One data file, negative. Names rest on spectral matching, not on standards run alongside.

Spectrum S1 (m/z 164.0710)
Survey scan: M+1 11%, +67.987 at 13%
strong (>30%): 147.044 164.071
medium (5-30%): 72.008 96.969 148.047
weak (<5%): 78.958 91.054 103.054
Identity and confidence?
Peaks explained: 147.044 C9H7O2-, 72.008 C2H2NO2-. C9H11NO2, seen as [M-H]-. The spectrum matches Phenylalanine, NC(Cc1ccccc1)C(=O)O (MSI level 2). Isomers are not excluded. Retention time: 104 s. Energy setting: 40.

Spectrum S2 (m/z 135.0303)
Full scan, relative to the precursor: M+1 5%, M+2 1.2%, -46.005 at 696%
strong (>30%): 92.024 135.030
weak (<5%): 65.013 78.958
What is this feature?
Fragments: 92.024 C4H2N3-, 65.013 C3HN2-. Composition C5H3N4O-; not identified further. Estimated probability 1.00. Retention time: 108 s. Energy setting: 40.

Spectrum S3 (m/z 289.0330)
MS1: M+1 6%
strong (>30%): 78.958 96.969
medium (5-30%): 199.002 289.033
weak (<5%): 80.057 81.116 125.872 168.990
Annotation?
Ion C7H14O10P-, likely [M-H]- of C7H15O10P; structure open. Likely class: Organooxygen compounds. Estimated probability 0.96. Retention time: 116 s. Energy setting: 40.
Ranked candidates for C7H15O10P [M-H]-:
  O=C(C(O)C(O)CO)C(O)C(O)COP(=O)(O)O, p=36%
  O=P(O)(O)OCC1OC(O)(CO)C(O)C(O)C1O, p=4%
  none of these, p=60%

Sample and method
Sample origin: Homo sapiens
Instrument: Thermo Q Exactive HF-X Orbitrap
Preparation in this study: Cells quenched in liquid nitrogen, ground and extracted with methanol:water 4:1 with internal standards, ultrasonicated, centrifuged; reversed-phase UPLC (HSS T3) with Q Exactive HF-X, positive and negative ion modes.
Material: gastric cancer cells
Genotype: ESRP1 knockdown (shRNA)
Strain: SNU-668 Erastin-resistant
Method: negative ion mode
Run details: chromatography: Reversed phase; ACQUITY UPLC HSS T3 (100 x 2.1 mm, 1.8 µm)
Dataset: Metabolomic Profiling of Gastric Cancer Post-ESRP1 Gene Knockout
